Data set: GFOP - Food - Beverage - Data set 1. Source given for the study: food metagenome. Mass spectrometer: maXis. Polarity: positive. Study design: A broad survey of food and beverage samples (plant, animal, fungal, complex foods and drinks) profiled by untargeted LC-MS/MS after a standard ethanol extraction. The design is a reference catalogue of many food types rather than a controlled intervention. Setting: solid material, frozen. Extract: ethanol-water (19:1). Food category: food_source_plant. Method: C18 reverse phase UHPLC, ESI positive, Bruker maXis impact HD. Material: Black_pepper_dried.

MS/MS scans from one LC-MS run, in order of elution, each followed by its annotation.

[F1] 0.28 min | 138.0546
{(78.0342 12) "C5H4N+", (92.0506 19), (93.0564 16) "C6H7N+•", (94.0650 38) "C6H8N+", (96.0466 5), (110.0598 20) "C6H8NO+", (119.0334 12), (136.0378 6), (136.0612 11), (138.0545 100) "precursor"}
ID: Ion formula C7H8NO2+; adduct and structure open. Likely class: Pyridines and derivatives.

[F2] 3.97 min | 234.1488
{(145.0878 24) "C10H11N+•", (157.0888 10), (159.1048 6), (172.0748 34) "C11H10NO+", (173.0831 51) "C11H11NO+•", (186.0910 21) "C12H12NO+", (188.1054 14), (201.1148 100) "C13H15NO+•", (202.1163 9), (216.1390 12)}
ID: Ion formula C14H20NO2+; adduct and structure open. Likely class: Indoles and derivatives.

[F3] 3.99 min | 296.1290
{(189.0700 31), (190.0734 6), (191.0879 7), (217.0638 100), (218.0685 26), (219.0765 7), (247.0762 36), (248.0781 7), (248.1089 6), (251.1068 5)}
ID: Not annotated.

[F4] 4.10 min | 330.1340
{(103.0531 10) "C8H7+", (121.0647 75) "C8H9O+", (133.0280 67) "C8H5O2+", (134.0318 6), (151.0390 9) "C8H7O3+", (161.0231 75) "C9H5O3+", (162.0268 6), (165.0560 9), (193.0494 100) "C10H9O4+", (194.0518 11)}
ID: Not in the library, but it fragments like feruloyltyramine (COc1cc(C=CC(=O)NCCc2ccc(O)cc2)ccc1O) offset by +15.9949 = +O. That gives C18H19NO5 ([M+H]+). Probably an extra oxygen (hydroxylated or oxidized form); the site is not known. Treat the relationship as a lead only.

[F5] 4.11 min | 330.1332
{(121.0641 70) "C8H9O+", (133.0279 72) "C8H5O2+", (137.0573 10), (145.0280 17) "C9H5O2+", (151.0381 9) "C8H7O3+", (161.0232 79) "C9H5O3+", (162.0255 9), (177.0545 34) "C10H9O3+", (193.0490 100) "C10H9O4+", (194.0531 11)}
ID: Ion formula C18H20NO5+; adduct and structure open.

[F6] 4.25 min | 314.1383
{(93.0695 5) "C7H9+", (103.0543 10) "C8H7+", (117.0334 23) "C8H5O+", (121.0644 70) "C8H9O+ (piece *CCc1ccc(O)cc1)", (145.0277 100) "C9H5O2+", (146.0307 10), (149.0587 20) "C9H9O2+ (piece *C=Cc1ccc(O)c(OC)c1)", (177.0543 94) "C10H9O3+ feruloyl acylium", (178.0580 8), (215.0328 6)}
ID: [M+H]+, C18H19NO4, COc1cc(C=CC(=O)NCCc2ccc(O)cc2)ccc1O, feruloyltyramine [level 2]. Compound class: Benzenoids / Phenols.

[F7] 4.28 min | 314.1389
{(105.0355 6), (117.0335 26) "C8H5O+", (118.0370 7), (121.0641 45) "C8H9O+ (piece *CCc1ccc(O)cc1)", (145.0286 69) "C9H5O2+", (149.0612 20), (159.0454 7), (177.0547 100) "C10H9O3+ feruloyl acylium", (215.0307 12), (314.1420 6)}
ID: Level 2: feruloyltyramine | C18H19NO4 | [M+H]+ | COc1cc(C=CC(=O)NCCc2ccc(O)cc2)ccc1O. (Benzenoids > Phenols)

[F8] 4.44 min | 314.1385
{(93.0698 5) "C7H9+", (103.0539 9) "C8H7+", (117.0330 16) "C8H5O+", (121.0644 69) "C8H9O+ (piece *CCc1ccc(O)cc1)", (122.0677 5), (145.0280 81) "C9H5O2+", (146.0315 7), (149.0594 14) "C9H9O2+ (piece *C=Cc1ccc(O)c(OC)c1)", (177.0543 100) "C10H9O3+ feruloyl acylium", (178.0577 10)}
ID: feruloyltyramine, C18H19NO4, [M+H]+, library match (level 2). SMILES COc1cc(C=CC(=O)NCCc2ccc(O)cc2)ccc1O. Class: Phenols.

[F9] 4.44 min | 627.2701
{(121.0644 6) "C8H9O+", (177.0542 55) "C10H9O3+", (178.0577 6), (314.1384 100) "C18H20NO4+", (315.1416 20)}
ID: Ion formula C36H39N2O8+; adduct and structure open. Likely class: Phenols.

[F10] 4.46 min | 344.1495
{(91.0542 8) "C7H7+ benzyl/tropylium", (103.0546 9) "C8H7+", (119.0479 22) "C8H7O+", (121.0643 47) "C8H9O+ (piece *CCc1ccc(O)cc1)", (135.0439 6), (147.0432 35) "C9H7O2+ coumaroyl acylium", (175.0385 100) "C10H7O3+", (176.0397 11), (207.0646 79) "C11H11O4+ (piece *C(=O)C=Cc1cc(OC)c(O)c(OC)c1)", (208.0684 9)}
ID: N-trans-Sinapoyltyramine, C19H21NO5, [M+H]+, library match (level 2). SMILES COc1cc(C=CC(=O)NCCc2ccc(O)cc2)cc(OC)c1O. Belongs to Phenylpropanoids and polyketides / Cinnamic acids and derivatives.

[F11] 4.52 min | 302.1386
{(69.0703 10), (112.0756 100) "C6H10NO+ (piece *C(=O)N1CCCCC1)", (131.0489 33) "C9H7O+", (161.0579 16), (173.0584 7) "C11H9O2+", (189.0549 12) "C11H9O3+ (piece *C1OC1C=Cc1ccc2c(c1)OCO2)", (199.0384 99) "C12H7O3+", (200.0409 9), (201.0541 5) "C12H9O3+", (284.1268 12) "C17H18NO3+"}
ID: C17H19NO4, [M+H]+, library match (level 2). SMILES O1COc2ccc(C=CC3OC3C(=O)N3CCCCC3)cc21. Belongs to Organoheterocyclic compounds / Benzodioxoles.

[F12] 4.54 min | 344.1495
{(117.0330 12) "C8H5O+", (119.0490 9) "C8H7O+", (145.0280 88) "C9H5O2+", (146.0315 8), (149.0595 12) "C9H9O2+", (151.0744 22) "C9H11O2+", (177.0547 100) "C10H9O3+", (178.0578 9)}
ID: [M+H]+ of n-feruloyl-3-methoxytyramine (C19H21NO5); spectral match. COc1cc(C=CC(O)=NCCc2ccc(O)c(OC)c2)ccc1O. Belongs to Phenylpropanoids and polyketides > Cinnamic acids and derivatives.

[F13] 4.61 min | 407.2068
{(133.0633 7), (137.0590 100) "C8H9O2+", (138.0633 12), (151.0755 8) "C9H11O2+", (166.0622 6), (176.0790 7), (181.0852 63) "C10H13O3+", (190.0976 6), (203.1063 6) "C13H15O2+", (207.0980 6)}
ID: Ion C22H31O7+, likely [M+H]+ of C22H30O7; structure open. Likely class: Dibenzylbutane lignans.
Ranked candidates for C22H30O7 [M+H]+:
- 22% COc1cc(CC(CO)C(CO)Cc2cc(OC)c(OC)c(OC)c2)ccc1O (in silico)
- 78% none of these

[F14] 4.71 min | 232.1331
{(91.0549 5) "C7H7+", (119.0488 28) "C8H7O+", (147.0437 100) "C9H7O2+", (148.0477 7), (232.1315 12) "precursor"}
ID: Ion formula C14H18NO2+; adduct and structure open. Likely class: Cinnamic acids and derivatives.

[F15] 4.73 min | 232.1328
{(91.0545 7) "C7H7+", (119.0488 32) "C8H7O+", (147.0440 100) "C9H7O2+", (148.0486 9), (232.1323 12) "precursor"}
ID: Ion formula C14H18NO2+; adduct and structure open. Likely class: Cinnamic acids and derivatives.

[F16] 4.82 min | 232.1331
{(91.0546 10) "C7H7+", (119.0487 33) "C8H7O+", (147.0437 100) "C9H7O2+", (148.0471 8), (232.1324 20) "precursor"}
ID: Ion formula C14H18NO2+; adduct and structure open. Likely class: Cinnamic acids and derivatives.

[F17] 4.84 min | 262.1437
{(112.0746 4) "C6H10NO+", (117.0332 21) "C8H5O+", (134.0353 4), (145.0279 90) "C9H5O2+", (146.0313 6), (149.0596 20) "C9H9O2+", (163.0386 4) "C9H7O3+", (177.0544 100) "C10H9O3+", (178.0579 10), (262.1429 17) "precursor"}
ID: Ion formula C15H20NO3+; adduct and structure open. Likely class: Cinnamic acids and derivatives.

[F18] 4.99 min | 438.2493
{(151.0758 100) "C9H11O2+", (152.0796 9), (177.0899 11) "C11H13O2+", (181.0874 65) "C13H11N+•", (182.0941 8), (217.1210 9) "C14H17O2+", (352.1230 9), (354.1772 8), (370.1783 22), (385.2014 10) "C23H29O5+"}
ID: Ion formula C23H36NO7+; adduct and structure open.

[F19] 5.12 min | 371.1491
{(135.0434 99), (136.0488 12), (137.0597 38) "C8H9O2+", (138.0645 9), (165.0549 100) "C9H9O3+", (166.0529 16), (167.0687 19), (177.0538 8) "C10H9O3+", (203.0673 7), (356.1847 7)}
ID: Ion formula C21H23O6+; adduct and structure open.
Ranked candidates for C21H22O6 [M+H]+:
- 30% Planinin, COc1ccc(C2OCC3C(c4ccc5c(c4)OCO5)OCC23)cc1OC
- 70% none of these

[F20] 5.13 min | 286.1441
{(135.0435 9), (137.0590 100) "C8H9O2+", (138.0907 15) "C8H12NO+", (143.0463 5), (152.1086 4), (154.1219 6) "C9H16NO+", (171.0412 6), (201.0540 23) "C12H9O3+"}
ID: Ion C17H20NO3+, likely [M+H]+ of C17H19NO3; structure open.

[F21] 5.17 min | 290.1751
{(122.0358 4), (137.0593 100) "C8H9O2+", (138.0630 9), (138.0910 17) "C8H12NO+", (154.1220 5) "C9H16NO+", (290.1746 23) "precursor"}
ID: Ion formula C17H24NO3+; adduct and structure open. Likely class: Phenols.

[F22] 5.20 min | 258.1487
{(107.0486 10) "C7H7O+", (117.0695 14) "C9H9+", (131.0484 9) "C9H7O+", (145.0644 25) "C10H9O+", (151.0983 6), (152.1057 6) "C9H14NO+", (155.0600 22), (173.0596 100) "C11H9O2+", (174.0633 10), (258.1484 14) "precursor"}
ID: Ion formula C16H20NO2+; adduct and structure open.

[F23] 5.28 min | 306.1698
{(86.0968 17) "C5H12N+", (112.0752 24) "C6H10NO+", (131.0492 42) "C9H7O+", (135.0435 100), (136.0469 11), (151.0383 37) "C8H7O3+", (161.0598 48) "C10H9O2+", (166.1190 7), (288.1587 33) "C17H22NO3+", (304.1544 9)}
ID: Ion C17H24NO4+, likely [M+H]+ of C17H23NO4; structure open. Likely class: Benzodioxoles.

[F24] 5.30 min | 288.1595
{(115.0540 13) "C9H7+", (137.0593 40) "C8H9O2+", (143.0487 17) "C10H7O+", (160.0516 12) "C10H8O2+•", (171.0439 19) "C11H7O2+", (175.0751 11) "C11H11O2+", (188.0467 10) "C11H8O3+•", (203.0700 100) "C12H11O3+", (204.0734 11), (288.1592 10) "precursor"}
ID: Ion formula C17H22NO3+; adduct and structure open. Likely class: Phenols.

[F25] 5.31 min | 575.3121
{(203.0701 25) "C12H11O3+", (288.1595 100) "C17H22NO3+", (289.1629 19)}
ID: Ion formula C34H43N2O6+; adduct and structure open.

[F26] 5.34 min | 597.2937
{(310.1414 100) "C17H21NNaO3+", (311.1450 19), (312.1530 5), (328.1516 16) "C17H23NNaO4+"}
ID: Ion formula C34H42N2NaO6+; adduct and structure open. This ion alone may not settle the call.

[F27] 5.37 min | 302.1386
{(112.0753 21) "C6H10NO+", (135.0429 10), (137.0589 23) "C8H9O2+", (141.0694 9) "C11H9+", (145.0295 8), (159.0426 12), (169.0659 17), (175.0389 100) "C10H7O3+", (176.0402 7), (217.0485 17) "C12H9O4+"}
ID: Ion C17H20NO4+, likely [M+H]+ of C17H19NO4; structure open.

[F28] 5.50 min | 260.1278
{(117.0331 11) "C8H5O+", (145.0280 42) "C9H5O2+", (147.0433 9) "C9H7O2+ coumaroyl acylium", (163.0385 17) "C9H7O3+ caffeoyl acylium", (175.0385 100) "C10H7O3+ (piece *C(=O)C=Cc1ccc2c(c1)OCO2)", (176.0419 9), (260.1278 21) "precursor"}
ID: Putatively Ilepcimide (C15H17NO3, [M+H]+): c1cc2c(cc1C=CC(=O)N1CCCCC1)OCO2. Belongs to Phenylpropanoids and polyketides > Cinnamic acids and derivatives.

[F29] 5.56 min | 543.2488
{(201.0543 20) "C12H9O3+", (272.1278 100) "C16H18NO3+", (273.1311 19)}
ID: Ion formula C32H35N2O6+; adduct and structure open. Likely class: Benzodioxoles.

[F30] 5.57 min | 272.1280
{(115.0539 30) "C9H7+", (135.0435 54), (136.0471 4), (143.0487 33) "C10H7O+", (159.0438 8) "C10H7O2+", (171.0438 27) "C11H7O2+", (173.0592 11) "C11H9O2+ (piece *C=CC=Cc1ccc2c(c1)OCO2)", (201.0543 100) "C12H9O3+ (piece *C(=O)C=CC=Cc1ccc2c(c1)OCO2)", (202.0577 11), (272.1278 14) "precursor"}
ID: Putatively Piperyline (C16H17NO3, [M+H]+): O=C(C=CC=Cc1ccc2c(c1)OCO2)N1CCCC1. Compound class: Benzodioxoles.

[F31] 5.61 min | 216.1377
{(103.0538 39) "C8H7+", (131.0487 100) "C9H7O+", (132.0525 5), (216.1382 18) "precursor"}
ID: Ion formula C14H18NO+; adduct and structure open. Likely class: Cinnamic acids and derivatives.

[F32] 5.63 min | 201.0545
{(115.0538 100) "C9H7+", (116.0580 7), (143.0485 33) "C10H7O+", (159.0435 6) "C10H7O2+", (171.0452 13), (201.0544 18) "precursor"}
ID: Ion formula C12H9O3+; adduct and structure open. Likely class: Benzodioxoles. Co-elutes with F29, which gives this ion as a fragment: possibly formed in the source.

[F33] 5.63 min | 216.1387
{(103.0539 45) "C8H7+", (104.0564 4), (105.0435 4), (119.0865 4), (131.0485 100) "C9H7O+", (132.0525 7), (216.1378 34) "precursor"}
ID: Ion formula C14H18NO+; adduct and structure open. Likely class: Cinnamic acids and derivatives.

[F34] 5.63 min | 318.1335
{(131.0489 31) "C9H7O+", (135.0434 29), (149.0229 75) "C8H5O3+", (161.0606 15), (168.1005 10), (177.0529 24), (187.0759 15) "C12H11O2+", (201.0551 25) "C12H9O3+", (205.0493 100) "C11H9O4+", (272.1288 10)}
ID: Ion formula C17H20NO5+; adduct and structure open.

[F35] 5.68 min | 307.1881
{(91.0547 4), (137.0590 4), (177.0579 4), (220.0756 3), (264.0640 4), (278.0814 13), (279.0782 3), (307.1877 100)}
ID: Not annotated.

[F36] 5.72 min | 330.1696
{(131.0488 45) "C9H7O+", (149.0219 28), (154.1225 80) "C9H16NO+", (161.0591 29) "C10H9O2+", (175.0382 33) "C10H7O3+", (182.1169 36) "C10H16NO2+", (217.0856 100) "C13H13O3+", (218.0871 17), (245.0806 57) "C14H13O4+", (261.0383 40)}
ID: Ion C19H24NO4+, likely [M+H]+ of C19H23NO4; structure open. Likely class: Benzodioxoles.

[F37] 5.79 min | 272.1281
{(115.0537 8) "C9H7+", (135.0435 100), (143.0487 10) "C10H7O+", (171.0437 8) "C11H7O2+", (201.0548 33) "C12H9O3+ (piece *C(=O)C=CC=Cc1ccc2c(c1)OCO2)", (202.0579 4), (272.1279 5) "precursor"}
ID: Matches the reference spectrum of Piperyline. Formula C16H17NO3, ion [M+H]+, structure O=C(C=CC=Cc1ccc2c(c1)OCO2)N1CCCC1. Belongs to Benzodioxoles.

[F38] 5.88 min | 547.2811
{(135.0437 11), (201.0546 24) "C12H9O3+", (274.1436 100) "C16H20NO3+", (275.1471 18)}
ID: Ion formula C32H39N2O6+; adduct and structure open. Likely class: Benzodioxoles.
